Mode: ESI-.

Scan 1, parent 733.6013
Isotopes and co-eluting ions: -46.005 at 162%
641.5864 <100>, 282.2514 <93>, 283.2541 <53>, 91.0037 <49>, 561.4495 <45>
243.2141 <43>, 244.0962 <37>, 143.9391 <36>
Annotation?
No annotation. Elutes at 16.7 min. Collision energy 30.

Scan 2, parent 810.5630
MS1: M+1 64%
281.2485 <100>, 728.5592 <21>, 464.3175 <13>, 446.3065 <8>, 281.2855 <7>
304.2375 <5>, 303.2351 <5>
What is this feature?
Not annotated. Elutes at 16.7 min. Collision energy 30.

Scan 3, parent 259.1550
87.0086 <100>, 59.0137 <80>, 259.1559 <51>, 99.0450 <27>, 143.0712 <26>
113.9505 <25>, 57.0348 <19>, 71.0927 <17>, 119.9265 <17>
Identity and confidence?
Composition C13H23O5-; not identified further. Confidence 1.00. Elutes at 16.7 min. Collision energy 30.
Peaks: m/z 259.1559 C13H23O5- precursor | m/z 143.0712 C7H11O3- loss of C6H12O2 | m/z 99.0450 C5H7O2- loss of C8H16O3 | m/z 87.0086 C3H3O3- loss of C10H20O2 | m/z 59.0137 C2H3O2- | m/z 57.0348 C3H5O-

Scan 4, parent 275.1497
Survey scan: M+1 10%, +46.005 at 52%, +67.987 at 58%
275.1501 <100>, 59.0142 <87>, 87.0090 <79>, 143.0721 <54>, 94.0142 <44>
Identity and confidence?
Composition C13H23O6-; not identified further. Confidence 0.98. Elutes at 16.8 min. Collision energy 30.
Peaks: m/z 275.1501 C13H23O6- precursor | m/z 143.0721 C7H11O3- loss of C6H12O3 | m/z 87.0090 C3H3O3- loss of C10H20O3 | m/z 59.0142 C2H3O2-

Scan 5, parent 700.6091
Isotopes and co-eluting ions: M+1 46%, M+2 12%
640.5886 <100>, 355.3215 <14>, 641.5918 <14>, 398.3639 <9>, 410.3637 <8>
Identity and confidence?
Lipid Cer 39:0;O4 (C39H79NO5, [M+CH3COO]-); chains and positions are not fixed. Confidence 0.96. Elutes at 16.8 min. Collision energy 30.
Peaks: m/z 640.5886 C39H78NO5- loss of C2H4O2 | m/z 410.3637 C25H48NO3- | m/z 398.3639 C24H48NO3- | m/z 355.3215 C22H43O3-

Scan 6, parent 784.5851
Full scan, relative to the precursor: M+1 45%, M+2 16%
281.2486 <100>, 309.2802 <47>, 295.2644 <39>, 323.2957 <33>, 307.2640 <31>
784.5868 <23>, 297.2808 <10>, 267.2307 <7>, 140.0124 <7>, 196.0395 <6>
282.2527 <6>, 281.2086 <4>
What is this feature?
Fragments are those of a phosphatidylethanolamine. Mass fits PE 39:2, C44H84NO8P, as [M-H]-. Elutes at 16.8 min. Collision energy 30.
Peaks: m/z 784.5868 C44H83NO8P- precursor | m/z 323.2957 C21H39O2- | m/z 309.2802 C20H37O2- | m/z 307.2640 C20H35O2- | m/z 297.2808 C19H37O2- | m/z 295.2644 C19H35O2- | m/z 281.2486 C18H33O2- | m/z 140.0124 C2H7NO4P-

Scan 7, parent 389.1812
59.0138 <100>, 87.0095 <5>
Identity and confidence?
Composition C18H29O9-; not identified further. Confidence 0.99. Elutes at 16.8 min. Collision energy 30.
Peaks: m/z 87.0095 C3H3O3- | m/z 59.0138 C2H3O2-

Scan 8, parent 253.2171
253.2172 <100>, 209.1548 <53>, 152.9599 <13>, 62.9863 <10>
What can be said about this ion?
Composition C16H29O2-; not identified further. May be an in-source fragment. Confidence 1.00. Elutes at 16.8 min. Collision energy 30.
Peaks: m/z 253.2172 C16H29O2- precursor | m/z 209.1548 C13H21O2- loss of C3H8

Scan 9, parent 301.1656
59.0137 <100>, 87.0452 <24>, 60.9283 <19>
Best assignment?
Composition C15H25O6-; not identified further. Confidence 0.92. Elutes at 16.8 min. Collision energy 30.
Peaks: m/z 87.0452 C4H7O2- | m/z 59.0137 C2H3O2-

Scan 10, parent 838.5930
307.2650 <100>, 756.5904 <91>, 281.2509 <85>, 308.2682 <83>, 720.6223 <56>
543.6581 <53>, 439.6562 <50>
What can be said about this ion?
No annotation. Elutes at 16.8 min. Collision energy 30.

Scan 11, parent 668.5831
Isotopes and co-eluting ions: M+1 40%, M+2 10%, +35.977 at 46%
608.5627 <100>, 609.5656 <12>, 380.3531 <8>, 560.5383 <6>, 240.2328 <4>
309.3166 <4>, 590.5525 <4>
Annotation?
Composition C40H78NO6-; not identified further. Confidence 1.00. Elutes at 16.8 min. Collision energy 30.
Peaks: m/z 608.5627 C38H74NO4- loss of C2H4O2 | m/z 590.5525 C38H72NO3- loss of C2H6O3 | m/z 380.3531 C24H46NO2- | m/z 309.3166 C21H41O- | m/z 240.2328 C15H30NO-

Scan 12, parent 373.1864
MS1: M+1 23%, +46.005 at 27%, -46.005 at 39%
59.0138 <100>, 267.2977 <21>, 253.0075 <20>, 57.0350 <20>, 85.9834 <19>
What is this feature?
Composition C18H29O8-; not identified further. Confidence 0.90. Elutes at 16.8 min. Collision energy 30.
Peaks: m/z 59.0138 C2H3O2- | m/z 57.0350 C3H5O-

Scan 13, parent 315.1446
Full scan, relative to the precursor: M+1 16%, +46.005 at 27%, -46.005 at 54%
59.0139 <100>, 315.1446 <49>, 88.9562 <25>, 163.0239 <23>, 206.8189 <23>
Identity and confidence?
Composition C15H23O7-; not identified further. Confidence 0.94. Elutes at 16.8 min. Collision energy 30.
Peaks: m/z 315.1446 C15H23O7- precursor | m/z 163.0239 C5H7O6- loss of C10H16O | m/z 59.0139 C2H3O2-

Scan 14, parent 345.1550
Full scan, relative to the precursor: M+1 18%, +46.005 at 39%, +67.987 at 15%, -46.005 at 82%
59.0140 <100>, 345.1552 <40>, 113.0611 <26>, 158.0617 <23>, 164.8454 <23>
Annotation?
Composition C16H25O8-; not identified further. Confidence 0.93. Elutes at 16.8 min. Collision energy 30.
Peaks: m/z 345.1552 C16H25O8- precursor | m/z 113.0611 C6H9O2- | m/z 59.0140 C2H3O2-

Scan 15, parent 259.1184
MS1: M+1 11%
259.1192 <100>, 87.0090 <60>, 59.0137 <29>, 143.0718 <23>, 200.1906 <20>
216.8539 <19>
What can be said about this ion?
Composition C12H19O6-; not identified further. Confidence 0.97. Elutes at 16.8 min. Collision energy 30.
Peaks: m/z 259.1192 C12H19O6- precursor | m/z 143.0718 C7H11O3- loss of C5H8O3 | m/z 87.0090 C3H3O3- loss of C9H16O3 | m/z 59.0137 C2H3O2-

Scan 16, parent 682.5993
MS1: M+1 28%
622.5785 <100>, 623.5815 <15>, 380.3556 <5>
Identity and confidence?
Composition C41H80NO6-; not identified further. Confidence 1.00. Elutes at 16.8 min. Collision energy 30.
Peaks: m/z 622.5785 C39H76NO4- loss of C2H4O2

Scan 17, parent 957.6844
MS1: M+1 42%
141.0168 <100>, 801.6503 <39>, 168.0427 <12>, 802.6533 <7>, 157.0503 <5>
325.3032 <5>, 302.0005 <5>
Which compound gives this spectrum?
Unknown. Elutes at 16.8 min. Collision energy 30.

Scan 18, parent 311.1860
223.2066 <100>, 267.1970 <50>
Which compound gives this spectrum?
Likely formula C17H28O5 ([M-H]-, ion C17H27O5-). Confidence 0.91. Elutes at 16.9 min. Collision energy 30.
Possible structures for C17H28O5 [M-H]- (probability): COC(C)(C)CCCC(C)CC=C(C(=O)O)C(C)=CC(=O)O (0.13) | 11-(2-hydroxy-3,4-dimethyl-5-oxofuran-2-yl)undecanoic acid, CC1=C(C)C(O)(CCCCCCCCCCC(=O)O)OC1=O (0.05) | something else (0.82)
Peaks: m/z 267.1970 C16H27O3- loss of CO2 | m/z 223.2066 C15H27O- loss of C2O4

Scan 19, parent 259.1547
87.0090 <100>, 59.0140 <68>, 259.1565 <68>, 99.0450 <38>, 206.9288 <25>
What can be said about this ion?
Composition C13H23O5-; not identified further. Confidence 1.00. Elutes at 16.9 min. Collision energy 30.
Peaks: m/z 259.1565 C13H23O5- precursor | m/z 99.0450 C5H7O2- loss of C8H16O3 | m/z 87.0090 C3H3O3- loss of C10H20O2 | m/z 59.0140 C2H3O2-

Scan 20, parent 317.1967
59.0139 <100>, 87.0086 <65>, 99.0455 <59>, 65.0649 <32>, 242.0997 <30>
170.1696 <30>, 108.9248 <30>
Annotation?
Composition C16H29O6-; not identified further. Confidence 0.99. Elutes at 16.9 min. Collision energy 30.
Peaks: m/z 99.0455 C5H7O2- | m/z 87.0086 C3H3O3- | m/z 59.0139 C2H3O2-

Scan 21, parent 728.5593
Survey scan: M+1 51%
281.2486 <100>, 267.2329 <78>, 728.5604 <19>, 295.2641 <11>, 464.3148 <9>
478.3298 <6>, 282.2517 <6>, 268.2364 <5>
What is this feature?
Composition C41H79NO7P-; not identified further. Class: Glycerophospholipids. Confidence 0.99. Elutes at 16.9 min. Collision energy 30.
Peaks: m/z 728.5604 C41H79NO7P- precursor | m/z 478.3298 C24H49NO6P- | m/z 464.3148 C23H47NO6P- | m/z 295.2641 C19H35O2- | m/z 281.2486 C18H33O2- | m/z 267.2329 C17H31O2-

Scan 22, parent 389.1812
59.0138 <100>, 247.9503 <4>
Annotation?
Composition C18H29O9-; not identified further. Confidence 0.99. Elutes at 16.9 min. Collision energy 30.
Peaks: m/z 59.0138 C2H3O2-

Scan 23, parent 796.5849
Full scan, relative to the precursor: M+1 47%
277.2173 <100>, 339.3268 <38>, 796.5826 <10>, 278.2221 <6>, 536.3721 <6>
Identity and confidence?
Lipid: PE 18:3_22:0 (C45H84NO8P, [M-H]-). Elutes at 16.9 min. Collision energy 30.
Peaks: m/z 796.5826 C45H83NO8P- precursor | m/z 536.3721 C27H55NO7P- | m/z 339.3268 C22H43O2- | m/z 277.2173 C18H29O2-

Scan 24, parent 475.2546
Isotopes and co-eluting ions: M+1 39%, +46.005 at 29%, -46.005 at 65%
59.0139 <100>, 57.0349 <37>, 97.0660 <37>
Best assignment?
Composition C23H39O10-; not identified further. Confidence 0.94. Elutes at 16.9 min. Collision energy 30.
Peaks: m/z 97.0660 C6H9O- | m/z 59.0139 C2H3O2- | m/z 57.0349 C3H5O-

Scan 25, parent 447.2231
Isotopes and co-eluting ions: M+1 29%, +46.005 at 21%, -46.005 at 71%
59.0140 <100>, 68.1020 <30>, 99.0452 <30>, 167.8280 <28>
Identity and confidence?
Composition C21H35O10-; not identified further. Confidence 0.92. Elutes at 16.9 min. Collision energy 30.
Peaks: m/z 99.0452 C5H7O2- | m/z 59.0140 C2H3O2-

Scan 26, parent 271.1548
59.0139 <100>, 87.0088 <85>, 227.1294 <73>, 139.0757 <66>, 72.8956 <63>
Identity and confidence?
Composition C14H23O5-; not identified further. Confidence 0.97. Elutes at 16.9 min. Collision energy 30.
Peaks: m/z 227.1294 C12H19O4- loss of C2H4O | m/z 139.0757 C8H11O2- loss of C6H12O3 | m/z 87.0088 C3H3O3- loss of C11H20O2 | m/z 59.0139 C2H3O2-

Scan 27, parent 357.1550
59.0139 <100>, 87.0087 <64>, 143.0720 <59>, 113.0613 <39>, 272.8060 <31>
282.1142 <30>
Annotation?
Composition C17H25O8-; not identified further. Confidence 0.95. Elutes at 16.9 min. Collision energy 30.
Peaks: m/z 143.0720 C7H11O3- | m/z 113.0613 C6H9O2- | m/z 87.0087 C3H3O3- | m/z 59.0139 C2H3O2-

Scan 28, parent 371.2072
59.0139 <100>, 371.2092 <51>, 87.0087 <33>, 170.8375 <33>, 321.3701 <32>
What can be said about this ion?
Composition C19H31O7-; not identified further. Confidence 0.90. Elutes at 16.9 min. Collision energy 30.
Peaks: m/z 371.2092 C19H31O7- precursor | m/z 87.0087 C3H3O3- | m/z 59.0139 C2H3O2-

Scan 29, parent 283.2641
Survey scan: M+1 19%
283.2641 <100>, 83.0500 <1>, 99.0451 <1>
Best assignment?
Composition C18H35O2-; not identified further. Class: Fatty Acyls. May be an in-source fragment. Confidence 1.00. Elutes at 16.9 min. Collision energy 30.
Peaks: m/z 283.2641 C18H35O2- precursor | m/z 99.0451 C5H7O2- loss of C13H28 | m/z 83.0500 C5H7O-

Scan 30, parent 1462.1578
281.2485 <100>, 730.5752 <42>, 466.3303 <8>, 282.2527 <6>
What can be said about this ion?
Composition C82H163N2O14P2-; not identified further. Another ion of the same compound would help confirm this. Confidence 0.98. Elutes at 16.9 min. Collision energy 30.
Peaks: m/z 466.3303 C23H49NO6P- | m/z 281.2485 C18H33O2-

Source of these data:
Organism: Caenorhabditis elegans
Instrument: Thermo Orbitrap ID-X Tribrid
Study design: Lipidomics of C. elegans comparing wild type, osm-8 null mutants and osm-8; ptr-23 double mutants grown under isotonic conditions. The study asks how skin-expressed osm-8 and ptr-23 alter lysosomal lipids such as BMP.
Sample: method: negative mode lipidomics, C18; medium: NGM plates with OP50, 51 mM NaCl; time: day 1 adult; material: whole worms (day 1 adults); genotype: wild type
Dataset: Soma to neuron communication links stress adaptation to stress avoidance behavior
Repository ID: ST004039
